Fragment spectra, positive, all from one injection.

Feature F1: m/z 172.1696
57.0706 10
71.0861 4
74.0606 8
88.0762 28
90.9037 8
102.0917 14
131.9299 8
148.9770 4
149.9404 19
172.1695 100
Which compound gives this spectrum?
Ion C10H22NO+, likely [M+H]+ of C10H21NO; structure open. Confidence 0.99. It comes off at 8.3 min.
Possible structures for C10H21NO [M+H]+ (probability): 49% Decanamide, CCCCCCCCCC(N)=O | 51% something else
Peak formulas, by exact mass: 57.0706 C4H9+ (loss of C6H13NO) | 71.0861 C5H11+ (loss of C5H11NO) | 74.0606 C3H8NO+ (loss of C7H14) | 88.0762 C4H10NO+ (loss of C6H12) | 102.0917 C5H12NO+ (loss of C5H10) | 172.1695 precursor

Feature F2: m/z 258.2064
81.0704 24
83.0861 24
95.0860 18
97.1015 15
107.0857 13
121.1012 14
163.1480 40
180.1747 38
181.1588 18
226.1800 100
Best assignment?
Ion C14H28NO3+, likely [M+H]+ of C14H27NO3; structure open. Class: Fatty Acyls. Confidence 0.98. It comes off at 8.5 min.
Possible structures for C14H27NO3 [M+H]+ (probability): 9% COC(=O)CCCCCCCCCCCC(N)=O (in silico) | 3% 14-amino-14-oxotetradecanoic acid, NC(=O)CCCCCCCCCCCCC(=O)O (in silico) | 88% something else
Peak formulas, by exact mass: 81.0704 C6H9+ (loss of C8H19NO3) | 83.0861 C6H11+ (loss of C8H17NO3) | 95.0860 C7H11+ (loss of C7H17NO3) | 97.1015 C7H13+ (loss of C7H15NO3) | 107.0857 C8H11+ (loss of C6H17NO3) | 121.1012 C9H13+ (loss of C5H15NO3) | 163.1480 C12H19+ (loss of C2H9NO3) | 180.1747 C12H22N+ (loss of C2H6O3) | 181.1588 C12H21O+ (loss of C2H7NO2) | 226.1800 C13H24NO2+ (loss of CH4O)

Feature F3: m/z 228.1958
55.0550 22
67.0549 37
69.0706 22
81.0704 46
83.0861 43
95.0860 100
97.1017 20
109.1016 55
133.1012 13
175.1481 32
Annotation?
The ion is C13H26NO2+. Class: Fatty Acyls. Confidence 1.00. It comes off at 8.7 min.
Peak formulas, by exact mass: 55.0550 C4H7+ (loss of C9H19NO2) | 67.0549 C5H7+ (loss of C8H19NO2) | 69.0706 C5H9+ (loss of C8H17NO2) | 81.0704 C6H9+ (loss of C7H17NO2) | 83.0861 C6H11+ (loss of C7H15NO2) | 95.0860 C7H11+ (loss of C6H15NO2) | 97.1017 C7H13+ (loss of C6H13NO2) | 109.1016 C8H13+ (loss of C5H13NO2) | 133.1012 C10H13+ (loss of C3H13NO2) | 175.1481 C13H19+ (loss of 2 H2O + NH3)

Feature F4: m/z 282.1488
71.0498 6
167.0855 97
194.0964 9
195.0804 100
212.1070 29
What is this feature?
Ion C18H20NO2+, likely [M+H]+ of C18H19NO2; structure open. Confidence 0.97. It comes off at 8.5 min.
Possible structures for C18H19NO2 [M+H]+ (probability): 7% CCCC(=O)NC(C(=O)c1ccccc1)c1ccccc1 (in silico) | 5% 2-methyl-N-(2-oxo-1,2-diphenylethyl)propanamide, CC(C)C(=O)NC(C(=O)c1ccccc1)c1ccccc1 | 88% something else
Peak formulas, by exact mass: 71.0498 C4H7O+ | 167.0855 C13H11+ (loss of C5H9NO2) | 194.0964 C14H12N+ (loss of C4H8O2) | 195.0804 C14H11O+ (loss of C4H9NO) | 212.1070 C14H14NO+ (loss of C4H6O)

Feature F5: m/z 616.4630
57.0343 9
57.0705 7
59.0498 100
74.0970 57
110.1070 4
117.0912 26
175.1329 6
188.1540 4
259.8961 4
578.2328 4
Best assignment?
The ion is C30H66NO11+. Class: Organooxygen compounds. Confidence 0.97. It comes off at 8.2 min.
Peak formulas, by exact mass: 57.0343 C3H5O+ | 57.0705 C4H9+ | 59.0498 C3H7O+ | 117.0912 C6H13O2+ | 175.1329 C9H19O3+

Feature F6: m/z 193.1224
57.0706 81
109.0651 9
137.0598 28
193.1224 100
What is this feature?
Ion C12H17O2+, likely [M+H]+ of C12H16O2; structure open. Class: Benzene and substituted derivatives. Confidence 0.97. It comes off at 8.6 min.
Possible structures for C12H16O2 [M+H]+ (probability): 10% 3-tert-butyl-4-methoxybenzaldehyde, COc1ccc(C=O)cc1C(C)(C)C | 5% 5-tert-butyl-2-methoxybenzaldehyde, COc1ccc(C(C)(C)C)cc1C=O | 85% something else
Peak formulas, by exact mass: 57.0706 C4H9+ (loss of C8H8O2) | 109.0651 C7H9O+ (loss of C5H8O) | 137.0598 C8H9O2+ (loss of C4H8) | 193.1224 precursor

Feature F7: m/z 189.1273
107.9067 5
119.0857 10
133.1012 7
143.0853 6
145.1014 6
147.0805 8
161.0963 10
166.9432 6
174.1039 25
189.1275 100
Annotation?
The ion is C13H17O+. Confidence 1.00. It comes off at 8.2 min.
Peak formulas, by exact mass: 119.0857 C9H11+ (loss of C4H6O) | 133.1012 C10H13+ (loss of C3H4O) | 143.0853 C11H11+ (loss of C2H6O) | 145.1014 C11H13+ (loss of C2H4O) | 147.0805 C10H11O+ (loss of C3H6) | 161.0963 C11H13O+ (loss of C2H4) | 174.1039 C12H14O+• | 189.1275 precursor

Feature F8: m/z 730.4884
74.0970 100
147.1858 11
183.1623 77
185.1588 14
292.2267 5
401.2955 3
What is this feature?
Not annotated. It comes off at 8.5 min.

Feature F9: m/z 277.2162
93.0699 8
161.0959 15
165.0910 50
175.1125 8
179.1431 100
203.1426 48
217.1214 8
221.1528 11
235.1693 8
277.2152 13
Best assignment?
The ion is C18H29O2+. Confidence 0.98. It comes off at 8.5 min.
Peak formulas, by exact mass: 93.0699 C7H9+ (loss of C11H20O2) | 161.0959 C11H13O+ (loss of C7H16O) | 165.0910 C10H13O2+ (loss of C8H16) | 175.1125 C12H15O+ (loss of C6H14O) | 179.1431 C12H19O+ (loss of C6H10O) | 203.1426 C14H19O+ (loss of C4H10O) | 235.1693 C15H23O2+ (loss of C3H6) | 277.2152 precursor

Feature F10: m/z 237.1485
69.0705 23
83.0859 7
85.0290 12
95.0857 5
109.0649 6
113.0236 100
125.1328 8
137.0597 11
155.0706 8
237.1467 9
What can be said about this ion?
The ion is C14H21O3+. Confidence 0.99. It comes off at 8.7 min.
Peak formulas, by exact mass: 69.0705 C5H9+ (loss of C9H12O3) | 83.0859 C6H11+ (loss of C8H10O3) | 85.0290 C4H5O2+ (loss of C10H16O) | 95.0857 C7H11+ (loss of C7H10O3) | 109.0649 C7H9O+ (loss of C7H12O2) | 113.0236 C5H5O3+ (loss of C9H16) | 125.1328 C9H17+ (loss of C5H4O3) | 137.0597 C8H9O2+ (loss of C6H12O) | 155.0706 C8H11O3+ (loss of C6H10) | 237.1467 precursor

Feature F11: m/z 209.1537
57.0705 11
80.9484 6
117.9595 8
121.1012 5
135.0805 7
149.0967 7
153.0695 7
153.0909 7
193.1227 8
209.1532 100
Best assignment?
The ion is C13H21O2+. Confidence 0.99. It comes off at 8.6 min.
Peak formulas, by exact mass: 57.0705 C4H9+ (loss of C9H12O2) | 121.1012 C9H13+ (loss of C4H8O2) | 135.0805 C9H11O+ (loss of C4H10O) | 149.0967 C10H13O+ (loss of C3H8O) | 153.0909 C9H13O2+ (loss of C4H8) | 193.1227 C12H17O2+ (loss of CH4) | 209.1532 precursor

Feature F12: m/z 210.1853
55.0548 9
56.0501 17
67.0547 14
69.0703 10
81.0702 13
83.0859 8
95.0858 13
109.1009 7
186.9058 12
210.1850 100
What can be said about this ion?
The ion is C13H24NO+. Confidence 0.99. It comes off at 8.4 min.
Peak formulas, by exact mass: 55.0548 C4H7+ (loss of C9H17NO) | 56.0501 C3H6N+ (loss of C10H18O) | 67.0547 C5H7+ (loss of C8H17NO) | 69.0703 C5H9+ (loss of C8H15NO) | 81.0702 C6H9+ (loss of C7H15NO) | 83.0859 C6H11+ (loss of C7H13NO) | 95.0858 C7H11+ (loss of C6H13NO) | 109.1009 C8H13+ (loss of C5H11NO) | 210.1850 precursor

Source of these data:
Source given for the study: environmental samples
Instrument: Q Exactive
Run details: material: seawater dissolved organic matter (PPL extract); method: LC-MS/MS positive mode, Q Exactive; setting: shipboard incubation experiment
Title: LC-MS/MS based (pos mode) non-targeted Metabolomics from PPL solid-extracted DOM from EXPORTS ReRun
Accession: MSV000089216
